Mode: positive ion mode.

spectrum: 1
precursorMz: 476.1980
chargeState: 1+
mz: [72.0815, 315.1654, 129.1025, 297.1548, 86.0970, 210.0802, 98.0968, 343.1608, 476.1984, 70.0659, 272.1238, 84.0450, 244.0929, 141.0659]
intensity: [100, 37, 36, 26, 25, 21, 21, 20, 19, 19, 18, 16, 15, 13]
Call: C18H30N5O10+; most likely C18H29N5O10 as [M+H]+. No structure assigned. It comes off at 185 s.
Annotated peaks: 70.0659 = C4H8N+; 72.0815 = C4H10N+; 84.0450 = C4H6NO+; 86.0970 = C5H12N+; 98.0968 = C6H12N+; 129.1025 = C6H13N2O+; 141.0659 = C6H9N2O2+; 210.0802 = C13H10N2O+•; 244.0929 = C9H14N3O5+; 272.1238 = C11H18N3O5+; 297.1548 = C12H25O8+; 315.1654 = C12H27O9+; 476.1984 = precursor

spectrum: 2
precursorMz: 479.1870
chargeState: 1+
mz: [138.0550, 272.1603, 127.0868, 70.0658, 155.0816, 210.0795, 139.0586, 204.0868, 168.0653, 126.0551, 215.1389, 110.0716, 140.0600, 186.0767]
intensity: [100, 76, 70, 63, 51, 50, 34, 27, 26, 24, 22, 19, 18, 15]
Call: Composition C19H31N2O12+; not identified further. It comes off at 187 s.
Annotated peaks: 70.0658 = C4H8N+; 126.0551 = C6H8NO2+; 127.0868 = C6H11N2O+; 138.0550 = C7H8NO2+; 155.0816 = C7H11N2O2+; 168.0653 = C8H10NO3+; 186.0767 = C8H12NO4+; 204.0868 = C8H14NO5+; 210.0795 = C13H10N2O+•; 215.1389 = C10H19N2O3+

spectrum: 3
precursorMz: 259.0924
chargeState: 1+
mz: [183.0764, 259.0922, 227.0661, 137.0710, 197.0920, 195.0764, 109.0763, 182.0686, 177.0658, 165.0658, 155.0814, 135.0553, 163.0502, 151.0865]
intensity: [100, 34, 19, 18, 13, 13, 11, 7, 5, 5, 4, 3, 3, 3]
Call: C10H15N2O6+; most likely C10H14N2O6 as [M+H]+. No structure assigned. It comes off at 190 s.
Annotated peaks: 109.0763 = C6H9N2+; 137.0710 = C7H9N2O+; 155.0814 = C7H11N2O2+; 165.0658 = C8H9N2O2+; 177.0658 = C9H9N2O2+; 183.0764 = C8H11N2O3+; 195.0764 = C9H11N2O3+; 197.0920 = C9H13N2O3+; 227.0661 = C9H11N2O5+; 259.0922 = precursor

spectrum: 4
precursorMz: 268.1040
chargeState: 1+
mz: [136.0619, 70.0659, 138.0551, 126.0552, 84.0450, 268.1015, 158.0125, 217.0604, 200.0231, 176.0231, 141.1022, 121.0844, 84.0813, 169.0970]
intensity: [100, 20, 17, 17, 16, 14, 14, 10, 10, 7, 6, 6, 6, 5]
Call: C10H14N5O4+; most likely C10H13N5O4 as [M+H]+. No structure assigned. It comes off at 196 s.
Annotated peaks: 70.0659 = C4H8N+; 84.0450 = C4H6NO+; 84.0813 = C5H10N+; 126.0552 = C6H8NO2+; 136.0619 = C5H6N5+; 138.0551 = C7H8NO2+; 141.1022 = C7H13N2O+; 169.0970 = C8H13N2O2+; 268.1015 = precursor

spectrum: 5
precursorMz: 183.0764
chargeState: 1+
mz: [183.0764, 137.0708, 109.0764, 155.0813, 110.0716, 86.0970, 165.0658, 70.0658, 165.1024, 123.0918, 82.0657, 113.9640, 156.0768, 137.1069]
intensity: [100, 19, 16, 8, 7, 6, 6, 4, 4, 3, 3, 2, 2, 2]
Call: Composition C8H11N2O3+; not identified further. It comes off at 198 s.
Annotated peaks: 70.0658 = C4H8N+; 82.0657 = C5H8N+; 109.0764 = C6H9N2+; 137.0708 = C7H9N2O+; 155.0813 = C7H11N2O2+; 165.0658 = C8H9N2O2+; 183.0764 = precursor

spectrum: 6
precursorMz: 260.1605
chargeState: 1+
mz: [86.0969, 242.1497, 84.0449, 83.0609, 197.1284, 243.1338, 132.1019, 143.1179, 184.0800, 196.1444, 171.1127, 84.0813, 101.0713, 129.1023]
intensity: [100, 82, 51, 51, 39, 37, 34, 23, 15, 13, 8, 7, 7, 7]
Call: C11H22N3O4+; most likely C11H21N3O4 as [M+H]+. No structure assigned. It comes off at 204 s.
Annotated peaks: 83.0609 = C4H7N2+; 84.0449 = C4H6NO+; 84.0813 = C5H10N+; 86.0969 = C5H12N+; 101.0713 = C4H9N2O+; 129.1023 = C6H13N2O+; 132.1019 = C6H14NO2+; 143.1179 = C7H15N2O+; 171.1127 = C8H15N2O2+; 196.1444 = C10H18N3O+; 197.1284 = C10H17N2O2+; 242.1497 = C11H20N3O3+; 243.1338 = C11H19N2O4+
Ranked candidates for C11H21N3O4 [M+H]+: Gln-Ile, CCC(C)C(NC(=O)C(N)CCC(N)=O)C(=O)O 0.10; Gln-Leu, CC(C)CC(NC(=O)C(N)CCC(N)=O)C(=O)O 0.06; none of these 0.84

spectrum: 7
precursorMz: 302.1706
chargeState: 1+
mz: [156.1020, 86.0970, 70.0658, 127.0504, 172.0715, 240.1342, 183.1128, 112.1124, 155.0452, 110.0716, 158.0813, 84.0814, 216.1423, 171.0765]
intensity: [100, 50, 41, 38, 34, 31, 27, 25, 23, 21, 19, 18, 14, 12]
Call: C13H24N3O5+; most likely C13H23N3O5 as [M+H]+. No structure assigned. It comes off at 207 s.
Annotated peaks: 70.0658 = C4H8N+; 84.0814 = C5H10N+; 86.0970 = C5H12N+; 110.0716 = C5H8N3+; 112.1124 = C7H14N+; 127.0504 = C5H7N2O2+; 155.0452 = C6H7N2O3+; 156.1020 = C8H14NO2+; 158.0813 = C7H12NO3+; 171.0765 = C7H11N2O3+; 172.0715 = C6H10N3O3+; 183.1128 = C9H15N2O2+; 240.1342 = C11H18N3O3+

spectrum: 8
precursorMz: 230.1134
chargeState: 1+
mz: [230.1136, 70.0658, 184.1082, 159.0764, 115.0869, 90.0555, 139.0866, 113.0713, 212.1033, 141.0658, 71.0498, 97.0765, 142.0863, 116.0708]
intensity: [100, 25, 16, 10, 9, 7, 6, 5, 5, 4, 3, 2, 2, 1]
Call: Composition C9H16N3O4+; not identified further. It comes off at 210 s.
Annotated peaks: 70.0658 = C4H8N+; 71.0498 = C4H7O+; 90.0555 = C3H8NO2+; 97.0765 = C5H9N2+; 113.0713 = C5H9N2O+; 115.0869 = C5H11N2O+; 116.0708 = C5H10NO2+; 139.0866 = C7H11N2O+; 141.0658 = C6H9N2O2+; 142.0863 = C7H12NO2+; 159.0764 = C6H11N2O3+; 184.1082 = C8H14N3O2+; 212.1033 = C9H14N3O3+; 230.1136 = precursor

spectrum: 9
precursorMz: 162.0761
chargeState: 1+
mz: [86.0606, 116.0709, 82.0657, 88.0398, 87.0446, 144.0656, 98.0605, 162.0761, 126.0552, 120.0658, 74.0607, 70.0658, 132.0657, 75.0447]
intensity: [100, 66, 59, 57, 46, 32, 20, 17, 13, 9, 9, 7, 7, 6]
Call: Composition C6H12NO4+; not identified further. It comes off at 212 s.
Annotated peaks: 70.0658 = C4H8N+; 74.0607 = C3H8NO+; 75.0447 = C3H7O2+; 82.0657 = C5H8N+; 86.0606 = C4H8NO+; 87.0446 = C4H7O2+; 88.0398 = C3H6NO2+; 98.0605 = C5H8NO+; 116.0709 = C5H10NO2+; 120.0658 = C4H10NO3+; 126.0552 = C6H8NO2+; 132.0657 = C5H10NO3+; 144.0656 = C6H10NO3+; 162.0761 = precursor

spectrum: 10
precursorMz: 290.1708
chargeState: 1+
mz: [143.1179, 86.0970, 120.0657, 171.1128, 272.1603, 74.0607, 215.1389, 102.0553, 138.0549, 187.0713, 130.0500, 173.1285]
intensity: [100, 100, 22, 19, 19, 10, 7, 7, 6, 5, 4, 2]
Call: C12H24N3O5+; most likely C12H23N3O5 as [M+H]+. No structure assigned. It comes off at 224 s.
Annotated peaks: 74.0607 = C3H8NO+; 86.0970 = C5H12N+; 102.0553 = C4H8NO2+; 120.0657 = C4H10NO3+; 130.0500 = C5H8NO3+; 138.0549 = C7H8NO2+; 143.1179 = C7H15N2O+; 171.1128 = C8H15N2O2+; 187.0713 = C7H11N2O4+; 215.1389 = C10H19N2O3+; 272.1603 = C12H22N3O4+
Ranked candidates for C12H23N3O5 [M+H]+: Leu-Ser-Ala, CC(C)CC(N)C(=O)NC(CO)C(=O)NC(C)C(=O)O 0.08; Ser-Leu-Ala, CC(C)CC(NC(=O)C(N)CO)C(=O)NC(C)C(=O)O 0.07; Gly-Leu-Thr, CC(C)CC(NC(=O)CN)C(=O)NC(C(=O)O)C(C)O 0.06; none of these 0.79

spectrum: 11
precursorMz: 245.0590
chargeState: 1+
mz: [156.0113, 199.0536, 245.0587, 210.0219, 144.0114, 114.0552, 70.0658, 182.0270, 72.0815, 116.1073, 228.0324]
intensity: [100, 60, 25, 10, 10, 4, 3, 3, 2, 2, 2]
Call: C9H13N2O4S+; most likely C9H12N2O4S as [M+H]+. No structure assigned. It comes off at 224 s.
Annotated peaks: 114.0552 = C5H8NO2+; 144.0114 = C5H6NO2S+; 156.0113 = C6H6NO2S+; 199.0536 = C8H11N2O2S+; 210.0219 = C9H8NO3S+; 245.0587 = precursor

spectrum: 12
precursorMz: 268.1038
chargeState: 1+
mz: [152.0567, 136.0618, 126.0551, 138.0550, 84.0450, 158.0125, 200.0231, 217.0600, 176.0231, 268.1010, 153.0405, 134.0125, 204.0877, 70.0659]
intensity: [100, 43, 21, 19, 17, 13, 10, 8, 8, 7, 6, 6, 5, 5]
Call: C10H14N5O4+; most likely C10H13N5O4 as [M+H]+. No structure assigned. It comes off at 226 s.
Annotated peaks: 70.0659 = C4H8N+; 84.0450 = C4H6NO+; 126.0551 = C6H8NO2+; 136.0618 = C5H6N5+; 138.0550 = C7H8NO2+; 152.0567 = C5H6N5O+; 153.0405 = C5H5N4O2+; 204.0877 = C9H10N5O+
Ranked candidates for C10H13N5O4 [M+H]+: 2'-Deoxyguanosine, N=c1nc(O)c2ncn(C3CC(O)C(CO)O3)c2[nH]1 0.26; Oxetanocin G, N=c1nc(O)c2ncn(C3OC(CO)C3CO)c2[nH]1 0.11; Nc1nc(=O)c2ncn(C3OC(CO)CC3O)c2[nH]1 0.10; 5-[6-(hydroxyamino)purin-9-yl]-2-(hydroxymethyl)oxolan-3-ol, OCC1OC(n2cnc3c(NO)ncnc32)CC1O 0.06; 8-Oxo-2-deoxyadenosine, Nc1ncnc2c1[nH]c(=O)n2C1CC(O)C(CO)O1 0.04; none of these 0.43

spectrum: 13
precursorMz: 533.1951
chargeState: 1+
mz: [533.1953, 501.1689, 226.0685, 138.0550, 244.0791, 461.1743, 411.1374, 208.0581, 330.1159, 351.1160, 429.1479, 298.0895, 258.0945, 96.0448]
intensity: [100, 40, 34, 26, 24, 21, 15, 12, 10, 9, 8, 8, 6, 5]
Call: C20H34N2NaO13+; most likely C20H34N2O13 as [M+Na]+. No structure assigned. Class: Organooxygen compounds. It comes off at 227 s.
Annotated peaks: 96.0448 = C5H6NO+; 138.0550 = C7H8NO2+; 208.0581 = C8H11NNaO4+; 226.0685 = C8H13NNaO5+; 244.0791 = C8H15NNaO6+; 258.0945 = C9H17NNaO6+; 298.0895 = C11H17NNaO7+; 330.1159 = C12H21NNaO8+; 351.1160 = C14H20N2NaO7+; 411.1374 = C16H24N2NaO9+; 429.1479 = C16H26N2NaO10+; 461.1743 = C17H30N2NaO11+; 501.1689 = C19H30N2NaO12+; 533.1953 = precursor
Ranked candidates for C20H34N2O13 [M+Na]+: COC1OC(CO)C(OC2OC(CO)C(O)C(O)C2NC(C)=O)C(OC(C)C(=O)O)C1NC(C)=O (in silico) 0.18; none of these 0.82

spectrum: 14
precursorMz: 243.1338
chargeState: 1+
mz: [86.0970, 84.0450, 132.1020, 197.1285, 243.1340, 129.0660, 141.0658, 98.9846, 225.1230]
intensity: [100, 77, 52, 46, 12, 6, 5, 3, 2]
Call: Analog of Pyroglutamylvaline (CC(C)C(NC(=O)C1CCC(=O)N1)C(=O)O); mass difference +14.0157, +CH2. Ion C11H19N2O4+, neutral C11H18N2O4. Likely change: one more CH2 (methylated form or homolog). The formula is firmer than the structure. It comes off at 230 s.
Annotated peaks: 84.0450 = C4H6NO+; 86.0970 = C5H12N+; 129.0660 = C5H9N2O2+; 132.1020 = C6H14NO2+; 197.1285 = C10H17N2O2+; 225.1230 = C11H17N2O3+; 243.1340 = precursor

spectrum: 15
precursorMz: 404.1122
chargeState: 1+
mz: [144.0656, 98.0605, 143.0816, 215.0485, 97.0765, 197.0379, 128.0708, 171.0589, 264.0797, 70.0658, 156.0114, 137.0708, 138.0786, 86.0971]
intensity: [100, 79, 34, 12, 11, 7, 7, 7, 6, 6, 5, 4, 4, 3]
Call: C15H22N3O8S+; most likely C15H21N3O8S as [M+H]+. No structure assigned. It comes off at 231 s.
Annotated peaks: 70.0658 = C4H8N+; 97.0765 = C5H9N2+; 98.0605 = C5H8NO+; 128.0708 = C6H10NO2+; 143.0816 = C6H11N2O2+; 144.0656 = C6H10NO3+; 156.0114 = C6H6NO2S+; 171.0589 = C7H11N2OS+; 197.0379 = C8H9N2O2S+; 215.0485 = C8H11N2O3S+
Ranked candidates for C15H21N3O8S [M+H]+: COC1(NC(=O)CCCC(N)C(=O)O)C(=O)N2C(C(=O)O)=C(CO)CSC21 0.44; none of these 0.56

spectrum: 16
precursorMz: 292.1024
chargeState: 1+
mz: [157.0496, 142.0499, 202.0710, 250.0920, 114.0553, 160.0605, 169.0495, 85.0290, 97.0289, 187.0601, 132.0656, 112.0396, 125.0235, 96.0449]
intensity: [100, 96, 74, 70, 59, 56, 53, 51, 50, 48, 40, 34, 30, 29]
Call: Composition C11H18NO8+; not identified further. It comes off at 232 s.
Annotated peaks: 85.0290 = C4H5O2+; 96.0449 = C5H6NO+; 97.0289 = C5H5O2+; 112.0396 = C5H6NO2+; 114.0553 = C5H8NO2+; 125.0235 = C6H5O3+; 132.0656 = C5H10NO3+; 142.0499 = C6H8NO3+; 157.0496 = C7H9O4+; 160.0605 = C6H10NO4+; 169.0495 = C8H9O4+; 187.0601 = C8H11O5+; 202.0710 = C8H12NO5+; 250.0920 = C9H16NO7+

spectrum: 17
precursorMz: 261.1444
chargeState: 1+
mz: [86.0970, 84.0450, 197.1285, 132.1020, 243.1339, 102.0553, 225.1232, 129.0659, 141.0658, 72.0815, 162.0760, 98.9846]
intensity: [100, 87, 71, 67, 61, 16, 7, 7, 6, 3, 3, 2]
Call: C11H21N2O5+; most likely C11H20N2O5 as [M+H]+. No structure assigned. It comes off at 232 s.
Annotated peaks: 84.0450 = C4H6NO+; 86.0970 = C5H12N+; 102.0553 = C4H8NO2+; 129.0659 = C5H9N2O2+; 132.1020 = C6H14NO2+; 141.0658 = C6H9N2O2+; 197.1285 = C10H17N2O2+; 225.1232 = C11H17N2O3+; 243.1339 = C11H19N2O4+
Ranked candidates for C11H20N2O5 [M+H]+: glutamylisoleucine, CCC(C)C(NC(=O)C(N)CCC(=O)O)C(=O)O 0.43; Glu-Leu, CC(C)CC(NC(=O)C(N)CCC(=O)O)C(=O)O 0.03; gamma-Glu-Ile, CCC(C)C(NC(=O)CCC(N)C(=O)O)C(=O)O 0.03; none of these 0.51

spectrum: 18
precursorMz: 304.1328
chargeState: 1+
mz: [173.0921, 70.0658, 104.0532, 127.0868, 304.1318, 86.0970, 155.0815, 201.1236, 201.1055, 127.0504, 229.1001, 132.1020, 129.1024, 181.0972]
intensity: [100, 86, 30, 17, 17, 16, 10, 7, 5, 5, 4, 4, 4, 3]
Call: C12H22N3O4S+; most likely C12H21N3O4S as [M+H]+. No structure assigned. It comes off at 233 s.
Annotated peaks: 70.0658 = C4H8N+; 86.0970 = C5H12N+; 104.0532 = C4H10NS+; 127.0504 = C5H7N2O2+; 127.0868 = C6H11N2O+; 155.0815 = C7H11N2O2+; 173.0921 = C7H13N2O3+; 201.1055 = C9H17N2OS+; 201.1236 = C9H17N2O3+; 304.1318 = precursor

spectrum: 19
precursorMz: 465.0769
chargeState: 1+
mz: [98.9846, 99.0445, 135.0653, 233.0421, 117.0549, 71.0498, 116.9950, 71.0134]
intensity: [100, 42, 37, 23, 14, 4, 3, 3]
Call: Composition C10H27O16P2+; not identified further. It comes off at 234 s.
Annotated peaks: 98.9846 = H4O4P+; 99.0445 = C5H7O2+; 117.0549 = C5H9O3+; 135.0653 = C5H11O4+; 233.0421 = C5H14O8P+
Ranked candidates for C5H13O8P [2M+H]+: Xylitol 5-phosphate, O=P(O)(O)OCC(O)C(O)C(O)CO 0.30; none of these 0.70

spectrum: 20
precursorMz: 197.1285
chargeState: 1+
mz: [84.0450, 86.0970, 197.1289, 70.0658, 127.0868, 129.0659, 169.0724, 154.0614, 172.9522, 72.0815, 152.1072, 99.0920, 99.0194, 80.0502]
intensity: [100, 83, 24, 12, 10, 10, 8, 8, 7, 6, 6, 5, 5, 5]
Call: Composition C10H17N2O2+; not identified further. May be an in-source fragment of scan 17. It comes off at 236 s.
Annotated peaks: 70.0658 = C4H8N+; 72.0815 = C4H10N+; 80.0502 = C5H6N+; 84.0450 = C4H6NO+; 86.0970 = C5H12N+; 99.0194 = C3H3N2O2+; 99.0920 = C5H11N2+; 127.0868 = C6H11N2O+; 129.0659 = C5H9N2O2+; 152.1072 = C9H14NO+; 197.1289 = precursor

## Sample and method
Organism: Streptomyces clavuligerus
Instrument: Q Exactive
Genotype: nocE overexpression
Extract: methanol
Study: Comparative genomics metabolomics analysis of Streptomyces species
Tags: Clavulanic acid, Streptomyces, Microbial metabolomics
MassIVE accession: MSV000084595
